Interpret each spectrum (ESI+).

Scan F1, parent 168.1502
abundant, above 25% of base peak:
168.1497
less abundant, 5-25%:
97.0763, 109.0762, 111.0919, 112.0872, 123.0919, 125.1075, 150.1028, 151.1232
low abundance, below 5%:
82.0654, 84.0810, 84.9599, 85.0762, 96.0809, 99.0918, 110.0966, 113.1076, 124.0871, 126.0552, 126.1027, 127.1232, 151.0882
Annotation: Composition C9H18N3+; not identified further. Estimated probability 0.98. tR 32 s.
Fragment ions: m/z 168.1497 precursor | m/z 151.1232 C9H15N2+ loss of NH3 | m/z 127.1232 C7H15N2+ loss of C2H3N | m/z 126.1027 C6H12N3+ loss of C3H6 | m/z 125.1075 C7H13N2+ loss of C2H5N | m/z 124.0871 C6H10N3+ loss of C3H8 | m/z 123.0919 C7H11N2+ loss of C2H7N | m/z 113.1076 C6H13N2+ loss of C3H5N | m/z 112.0872 C5H10N3+ loss of C4H8 | m/z 111.0919 C6H11N2+ loss of C3H7N | m/z 110.0966 C7H12N+ loss of C2H6N2 | m/z 109.0762 C6H9N2+ loss of C3H9N | m/z 99.0918 C5H11N2+ loss of C4H7N | m/z 97.0763 C5H9N2+ loss of C4H9N | m/z 96.0809 C6H10N+ loss of C3H8N2 | m/z 85.0762 C4H9N2+ loss of C5H9N | m/z 84.0810 C5H10N+ loss of C4H8N2 | m/z 82.0654 C5H8N+ loss of C4H10N2

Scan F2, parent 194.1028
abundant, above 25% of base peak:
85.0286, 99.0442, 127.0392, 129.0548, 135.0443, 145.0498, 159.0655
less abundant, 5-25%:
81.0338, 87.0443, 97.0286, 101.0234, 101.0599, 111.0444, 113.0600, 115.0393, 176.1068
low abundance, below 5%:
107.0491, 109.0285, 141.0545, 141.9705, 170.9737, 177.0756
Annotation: Ion C7H16NO5+, likely [M+NH4]+ of C7H12O5; structure open. Estimated probability 0.98. tR 56 s.
Fragment ions: m/z 177.0756 C7H13O5+ loss of NH3 | m/z 159.0655 C7H11O4+ loss of H2O + NH3 | m/z 145.0498 C6H9O4+ loss of CH7NO | m/z 141.0545 C7H9O3+ loss of 2 H2O + NH3 | m/z 129.0548 C6H9O3+ loss of CH7NO2 | m/z 127.0392 C6H7O3+ loss of CH9NO2 | m/z 115.0393 C5H7O3+ loss of C2H9NO2 | m/z 113.0600 C6H9O2+ loss of CH7NO3 | m/z 111.0444 C6H7O2+ loss of CH9NO3 | m/z 109.0285 C6H5O2+ loss of CH11NO3 | m/z 101.0599 C5H9O2+ loss of C2H7NO3 | m/z 101.0234 C4H5O3+ loss of C3H11NO2 | m/z 99.0442 C5H7O2+ loss of C2H9NO3 | m/z 97.0286 C5H5O2+ loss of C2H11NO3 | m/z 87.0443 C4H7O2+ loss of C3H9NO3 | m/z 85.0286 C4H5O2+ loss of C3H11NO3 | m/z 81.0338 C5H5O+ loss of C2H11NO4

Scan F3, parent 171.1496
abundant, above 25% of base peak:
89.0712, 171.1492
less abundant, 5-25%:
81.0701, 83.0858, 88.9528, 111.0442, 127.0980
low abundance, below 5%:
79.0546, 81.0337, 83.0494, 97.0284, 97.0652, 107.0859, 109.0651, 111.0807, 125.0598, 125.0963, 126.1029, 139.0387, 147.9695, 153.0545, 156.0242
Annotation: Ion C9H19N2O+, likely [M+H]+ of C9H18N2O; structure open. Estimated probability 0.92. tR 57 s.
Fragment ions: m/z 171.1492 precursor | m/z 125.0963 C8H13O+ loss of CH6N2 | m/z 111.0807 C7H11O+ loss of C2H8N2 | m/z 107.0859 C8H11+ loss of CH8N2O | m/z 97.0652 C6H9O+ loss of C3H10N2 | m/z 89.0712 C3H9N2O+ loss of C6H10 | m/z 83.0858 C6H11+ loss of C3H8N2O | m/z 83.0494 C5H7O+ loss of C4H12N2 | m/z 81.0701 C6H9+ loss of C3H10N2O | m/z 81.0337 C5H5O+ loss of C4H14N2 | m/z 79.0546 C6H7+ loss of C3H12N2O

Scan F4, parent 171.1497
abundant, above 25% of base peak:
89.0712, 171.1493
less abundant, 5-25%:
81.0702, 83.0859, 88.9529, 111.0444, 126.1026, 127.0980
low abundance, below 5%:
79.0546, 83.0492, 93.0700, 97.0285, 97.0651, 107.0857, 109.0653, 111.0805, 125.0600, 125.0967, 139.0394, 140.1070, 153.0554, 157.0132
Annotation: Ion C9H19N2O+, likely [M+H]+ of C9H18N2O; structure open. Estimated probability 0.93. tR 62 s.
Fragment ions: m/z 171.1493 precursor | m/z 140.1070 C8H14NO+ loss of CH5N | m/z 125.0967 C8H13O+ loss of CH6N2 | m/z 111.0805 C7H11O+ loss of C2H8N2 | m/z 107.0857 C8H11+ loss of CH8N2O | m/z 97.0651 C6H9O+ loss of C3H10N2 | m/z 93.0700 C7H9+ loss of C2H10N2O | m/z 89.0712 C3H9N2O+ loss of C6H10 | m/z 83.0859 C6H11+ loss of C3H8N2O | m/z 83.0492 C5H7O+ loss of C4H12N2 | m/z 81.0702 C6H9+ loss of C3H10N2O | m/z 79.0546 C6H7+ loss of C3H12N2O

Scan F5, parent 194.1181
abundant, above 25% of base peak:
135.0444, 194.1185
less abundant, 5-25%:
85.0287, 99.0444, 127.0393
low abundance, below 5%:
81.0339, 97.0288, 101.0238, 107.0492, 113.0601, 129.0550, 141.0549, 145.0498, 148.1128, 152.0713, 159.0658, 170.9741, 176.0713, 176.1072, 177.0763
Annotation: Composition C11H16NO2+; not identified further. Estimated probability 1.00. tR 64 s.
Fragment ions: m/z 194.1185 precursor | m/z 176.1072 C11H14NO+ loss of H2O | m/z 135.0444 C8H7O2+ loss of C3H9N | m/z 107.0492 C7H7O+ loss of C4H9NO | m/z 99.0444 C5H7O2+ loss of C6H9N | m/z 97.0288 C5H5O2+ loss of C6H11N | m/z 85.0287 C4H5O2+ loss of C7H11N | m/z 81.0339 C5H5O+ loss of C6H11NO

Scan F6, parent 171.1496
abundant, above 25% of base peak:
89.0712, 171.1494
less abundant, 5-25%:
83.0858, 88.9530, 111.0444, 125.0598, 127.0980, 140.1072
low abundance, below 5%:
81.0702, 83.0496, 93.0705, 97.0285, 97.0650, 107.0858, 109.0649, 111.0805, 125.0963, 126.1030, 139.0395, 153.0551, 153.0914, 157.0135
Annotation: Ion C9H19N2O+, likely [M+H]+ of C9H18N2O; structure open. Estimated probability 0.94. tR 68 s.
Fragment ions: m/z 171.1494 precursor | m/z 140.1072 C8H14NO+ loss of CH5N | m/z 125.0963 C8H13O+ loss of CH6N2 | m/z 111.0805 C7H11O+ loss of C2H8N2 | m/z 107.0858 C8H11+ loss of CH8N2O | m/z 97.0650 C6H9O+ loss of C3H10N2 | m/z 93.0705 C7H9+ loss of C2H10N2O | m/z 89.0712 C3H9N2O+ loss of C6H10 | m/z 83.0858 C6H11+ loss of C3H8N2O | m/z 83.0496 C5H7O+ loss of C4H12N2 | m/z 81.0702 C6H9+ loss of C3H10N2O

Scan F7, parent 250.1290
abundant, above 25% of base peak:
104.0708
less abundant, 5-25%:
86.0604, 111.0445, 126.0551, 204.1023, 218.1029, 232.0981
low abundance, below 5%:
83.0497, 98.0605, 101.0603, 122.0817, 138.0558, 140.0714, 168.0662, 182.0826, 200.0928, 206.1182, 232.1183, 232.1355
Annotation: Ion C10H20NO6+, likely [M+H]+ of C10H19NO6; structure open. Estimated probability 0.87. tR 71 s.
Fragment ions: m/z 232.1183 C10H18NO5+ loss of H2O | m/z 218.1029 C9H16NO5+ loss of CH4O | m/z 140.0714 C7H10NO2+ loss of C3H10O4 | m/z 138.0558 C7H8NO2+ loss of C3H12O4 | m/z 126.0551 C6H8NO2+ loss of C4H12O4 | m/z 122.0817 C4H12NO3+ loss of C6H8O3 | m/z 111.0445 C6H7O2+ loss of C4H13NO4 | m/z 104.0708 C4H10NO2+ loss of C6H10O4 | m/z 101.0603 C5H9O2+ loss of C5H11NO4 | m/z 86.0604 C4H8NO+ loss of C6H12O5

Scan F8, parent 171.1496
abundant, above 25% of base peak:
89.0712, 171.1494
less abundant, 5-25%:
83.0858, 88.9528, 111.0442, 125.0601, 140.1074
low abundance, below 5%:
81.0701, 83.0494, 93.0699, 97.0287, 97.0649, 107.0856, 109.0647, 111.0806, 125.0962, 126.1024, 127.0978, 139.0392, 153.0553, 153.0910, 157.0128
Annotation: Ion C9H19N2O+, likely [M+H]+ of C9H18N2O; structure open. Estimated probability 0.94. tR 74 s.
Fragment ions: m/z 171.1494 precursor | m/z 140.1074 C8H14NO+ loss of CH5N | m/z 125.0962 C8H13O+ loss of CH6N2 | m/z 111.0806 C7H11O+ loss of C2H8N2 | m/z 107.0856 C8H11+ loss of CH8N2O | m/z 97.0649 C6H9O+ loss of C3H10N2 | m/z 93.0699 C7H9+ loss of C2H10N2O | m/z 89.0712 C3H9N2O+ loss of C6H10 | m/z 83.0858 C6H11+ loss of C3H8N2O | m/z 83.0494 C5H7O+ loss of C4H12N2 | m/z 81.0701 C6H9+ loss of C3H10N2O

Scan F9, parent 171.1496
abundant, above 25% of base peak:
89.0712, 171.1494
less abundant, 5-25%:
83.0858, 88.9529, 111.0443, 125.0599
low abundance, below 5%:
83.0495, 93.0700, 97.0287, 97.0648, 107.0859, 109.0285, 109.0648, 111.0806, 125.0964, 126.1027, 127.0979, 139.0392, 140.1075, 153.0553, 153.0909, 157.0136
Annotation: Ion C9H19N2O+, likely [M+H]+ of C9H18N2O; structure open. Estimated probability 0.94. tR 79 s.
Fragment ions: m/z 171.1494 precursor | m/z 140.1075 C8H14NO+ loss of CH5N | m/z 111.0806 C7H11O+ loss of C2H8N2 | m/z 107.0859 C8H11+ loss of CH8N2O | m/z 97.0648 C6H9O+ loss of C3H10N2 | m/z 93.0700 C7H9+ loss of C2H10N2O | m/z 89.0712 C3H9N2O+ loss of C6H10 | m/z 83.0858 C6H11+ loss of C3H8N2O | m/z 83.0495 C5H7O+ loss of C4H12N2

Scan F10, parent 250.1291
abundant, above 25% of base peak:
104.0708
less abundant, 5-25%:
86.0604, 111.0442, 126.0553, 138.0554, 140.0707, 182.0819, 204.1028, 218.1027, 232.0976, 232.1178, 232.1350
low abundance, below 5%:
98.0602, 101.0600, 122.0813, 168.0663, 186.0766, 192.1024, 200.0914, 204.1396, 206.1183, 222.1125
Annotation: Ion C10H20NO6+, likely [M+H]+ of C10H19NO6; structure open. Estimated probability 0.86. tR 82 s.
Fragment ions: m/z 232.1178 C10H18NO5+ loss of H2O | m/z 218.1027 C9H16NO5+ loss of CH4O | m/z 182.0819 C9H12NO3+ loss of CH8O3 | m/z 140.0707 C7H10NO2+ loss of C3H10O4 | m/z 138.0554 C7H8NO2+ loss of C3H12O4 | m/z 126.0553 C6H8NO2+ loss of C4H12O4 | m/z 111.0442 C6H7O2+ loss of C4H13NO4 | m/z 104.0708 C4H10NO2+ loss of C6H10O4 | m/z 86.0604 C4H8NO+ loss of C6H12O5

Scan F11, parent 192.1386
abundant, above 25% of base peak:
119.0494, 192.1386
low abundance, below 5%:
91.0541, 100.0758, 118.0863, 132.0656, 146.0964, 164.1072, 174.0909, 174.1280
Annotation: Composition C12H18NO+; not identified further. Estimated probability 1.00. tR 85 s.
Fragment ions: m/z 192.1386 precursor | m/z 164.1072 C10H14NO+ loss of C2H4 | m/z 119.0494 C8H7O+ loss of C4H11N | m/z 100.0758 C5H10NO+ loss of C7H8

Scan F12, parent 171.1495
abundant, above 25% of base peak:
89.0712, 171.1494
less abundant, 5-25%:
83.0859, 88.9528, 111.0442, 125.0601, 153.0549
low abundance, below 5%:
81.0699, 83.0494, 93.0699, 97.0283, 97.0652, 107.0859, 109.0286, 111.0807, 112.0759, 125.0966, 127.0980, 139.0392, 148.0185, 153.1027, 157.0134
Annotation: Ion C9H19N2O+, likely [M+H]+ of C9H18N2O; structure open. Estimated probability 0.94. tR 87 s.
Fragment ions: m/z 171.1494 precursor | m/z 125.0966 C8H13O+ loss of CH6N2 | m/z 112.0759 C6H10NO+ loss of C3H9N | m/z 111.0807 C7H11O+ loss of C2H8N2 | m/z 107.0859 C8H11+ loss of CH8N2O | m/z 97.0652 C6H9O+ loss of C3H10N2 | m/z 93.0699 C7H9+ loss of C2H10N2O | m/z 89.0712 C3H9N2O+ loss of C6H10 | m/z 83.0859 C6H11+ loss of C3H8N2O | m/z 83.0494 C5H7O+ loss of C4H12N2

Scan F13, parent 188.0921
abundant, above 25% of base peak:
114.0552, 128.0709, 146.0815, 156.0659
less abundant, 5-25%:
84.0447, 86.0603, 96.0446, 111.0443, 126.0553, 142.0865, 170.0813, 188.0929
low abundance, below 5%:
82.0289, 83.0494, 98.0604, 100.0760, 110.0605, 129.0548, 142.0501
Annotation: Composition C8H14NO4+; not identified further. Likely class: Organooxygen compounds. Estimated probability 1.00. tR 91 s.
Fragment ions: m/z 188.0929 precursor | m/z 170.0813 C8H12NO3+ loss of H2O | m/z 156.0659 C7H10NO3+ loss of CH4O | m/z 146.0815 C6H12NO3+ loss of C2H2O | m/z 142.0865 C7H12NO2+ loss of CH2O2 | m/z 142.0501 C6H8NO3+ loss of C2H6O | m/z 129.0548 C6H9O3+ loss of C2H5NO | m/z 128.0709 C6H10NO2+ loss of C2H4O2 | m/z 126.0553 C6H8NO2+ loss of C2H6O2 | m/z 114.0552 C5H8NO2+ loss of C3H6O2 | m/z 111.0443 C6H7O2+ loss of C2H7NO2 | m/z 96.0446 C5H6NO+ loss of C3H8O3 | m/z 86.0603 C4H8NO+ loss of C4H6O3 | m/z 84.0447 C4H6NO+ loss of C4H8O3 | m/z 82.0289 C4H4NO+ loss of C4H10O3

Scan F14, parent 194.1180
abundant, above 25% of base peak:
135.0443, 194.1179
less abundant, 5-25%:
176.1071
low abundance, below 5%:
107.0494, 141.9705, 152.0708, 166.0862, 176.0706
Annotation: Ion C11H16NO2+, likely [M+H]+ of C11H15NO2; structure open. Estimated probability 0.86. tR 92 s.
Fragment ions: m/z 194.1179 precursor | m/z 176.1071 C11H14NO+ loss of H2O | m/z 152.0708 C8H10NO2+ loss of C3H6 | m/z 135.0443 C8H7O2+ loss of C3H9N | m/z 107.0494 C7H7O+ loss of C4H9NO
Candidates for C11H15NO2 [M+H]+, with the chance of each: 2-phenyl-2-(propylamino)acetic acid, CCCNC(C(=O)O)c1ccccc1: 14% | 2-phenyl-2-(trimethylazaniumyl)acetate, C[N+](C)(C)C(C(=O)[O-])c1ccccc1: 7% | none of these: 79%

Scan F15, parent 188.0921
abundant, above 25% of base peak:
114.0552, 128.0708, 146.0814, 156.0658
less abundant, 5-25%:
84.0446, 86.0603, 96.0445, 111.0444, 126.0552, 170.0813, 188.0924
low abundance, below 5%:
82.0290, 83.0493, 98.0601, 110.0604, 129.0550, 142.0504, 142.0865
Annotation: Composition C8H14NO4+; not identified further. Estimated probability 1.00. tR 96 s.
Fragment ions: m/z 188.0924 precursor | m/z 170.0813 C8H12NO3+ loss of H2O | m/z 156.0658 C7H10NO3+ loss of CH4O | m/z 146.0814 C6H12NO3+ loss of C2H2O | m/z 142.0865 C7H12NO2+ loss of CH2O2 | m/z 129.0550 C6H9O3+ loss of C2H5NO | m/z 128.0708 C6H10NO2+ loss of C2H4O2 | m/z 126.0552 C6H8NO2+ loss of C2H6O2 | m/z 114.0552 C5H8NO2+ loss of C3H6O2 | m/z 111.0444 C6H7O2+ loss of C2H7NO2 | m/z 96.0445 C5H6NO+ loss of C3H8O3 | m/z 86.0603 C4H8NO+ loss of C4H6O3 | m/z 84.0446 C4H6NO+ loss of C4H8O3

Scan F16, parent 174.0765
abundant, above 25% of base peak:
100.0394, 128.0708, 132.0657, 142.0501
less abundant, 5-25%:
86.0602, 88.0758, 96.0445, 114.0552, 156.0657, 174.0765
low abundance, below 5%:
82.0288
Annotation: Composition C7H12NO4+; not identified further. Estimated probability 1.00. tR 96 s.
Fragment ions: m/z 174.0765 precursor | m/z 156.0657 C7H10NO3+ loss of H2O | m/z 142.0501 C6H8NO3+ loss of CH4O | m/z 132.0657 C5H10NO3+ loss of C2H2O | m/z 128.0708 C6H10NO2+ loss of CH2O2 | m/z 114.0552 C5H8NO2+ loss of C2H4O2 | m/z 100.0394 C4H6NO2+ loss of C3H6O2 | m/z 96.0445 C5H6NO+ loss of C2H6O3 | m/z 88.0758 C4H10NO+ loss of C3H2O3 | m/z 86.0602 C4H8NO+ loss of C3H4O3

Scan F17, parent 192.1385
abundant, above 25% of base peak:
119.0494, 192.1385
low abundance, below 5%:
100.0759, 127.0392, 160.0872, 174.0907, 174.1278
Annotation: Composition C12H18NO+; not identified further. Estimated probability 1.00. tR 98 s.
Fragment ions: m/z 192.1385 precursor | m/z 119.0494 C8H7O+ loss of C4H11N | m/z 100.0759 C5H10NO+ loss of C7H8

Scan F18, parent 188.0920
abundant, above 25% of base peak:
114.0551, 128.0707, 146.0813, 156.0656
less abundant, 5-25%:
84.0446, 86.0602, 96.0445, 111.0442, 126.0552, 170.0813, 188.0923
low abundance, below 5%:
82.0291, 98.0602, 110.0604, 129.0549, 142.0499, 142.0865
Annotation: Composition C8H14NO4+; not identified further. Likely class: Organooxygen compounds. Estimated probability 1.00. tR 101 s.
Fragment ions: m/z 188.0923 precursor | m/z 170.0813 C8H12NO3+ loss of H2O | m/z 156.0656 C7H10NO3+ loss of CH4O | m/z 146.0813 C6H12NO3+ loss of C2H2O | m/z 129.0549 C6H9O3+ loss of C2H5NO | m/z 128.0707 C6H10NO2+ loss of C2H4O2 | m/z 126.0552 C6H8NO2+ loss of C2H6O2 | m/z 114.0551 C5H8NO2+ loss of C3H6O2 | m/z 111.0442 C6H7O2+ loss of C2H7NO2 | m/z 96.0445 C5H6NO+ loss of C3H8O3 | m/z 86.0602 C4H8NO+ loss of C4H6O3 | m/z 84.0446 C4H6NO+ loss of C4H8O3

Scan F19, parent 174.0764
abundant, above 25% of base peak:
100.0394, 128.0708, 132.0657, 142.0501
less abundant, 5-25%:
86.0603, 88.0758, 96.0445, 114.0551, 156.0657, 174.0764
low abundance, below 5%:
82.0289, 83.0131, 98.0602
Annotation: Composition C7H12NO4+; not identified further. Estimated probability 1.00. tR 102 s.
Fragment ions: m/z 174.0764 precursor | m/z 156.0657 C7H10NO3+ loss of H2O | m/z 142.0501 C6H8NO3+ loss of CH4O | m/z 132.0657 C5H10NO3+ loss of C2H2O | m/z 128.0708 C6H10NO2+ loss of CH2O2 | m/z 114.0551 C5H8NO2+ loss of C2H4O2 | m/z 100.0394 C4H6NO2+ loss of C3H6O2 | m/z 96.0445 C5H6NO+ loss of C2H6O3 | m/z 88.0758 C4H10NO+ loss of C3H2O3 | m/z 86.0603 C4H8NO+ loss of C3H4O3

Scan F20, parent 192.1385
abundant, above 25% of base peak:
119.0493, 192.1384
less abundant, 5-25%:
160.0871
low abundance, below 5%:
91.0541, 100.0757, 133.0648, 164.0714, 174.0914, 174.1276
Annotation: Composition C12H18NO+; not identified further. Estimated probability 1.00. tR 103 s.
Fragment ions: m/z 192.1384 precursor | m/z 174.1276 C12H16N+ loss of H2O | m/z 119.0493 C8H7O+ loss of C4H11N | m/z 100.0757 C5H10NO+ loss of C7H8

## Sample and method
Source given for the study: environmental samples
Instrument: Q Exactive
This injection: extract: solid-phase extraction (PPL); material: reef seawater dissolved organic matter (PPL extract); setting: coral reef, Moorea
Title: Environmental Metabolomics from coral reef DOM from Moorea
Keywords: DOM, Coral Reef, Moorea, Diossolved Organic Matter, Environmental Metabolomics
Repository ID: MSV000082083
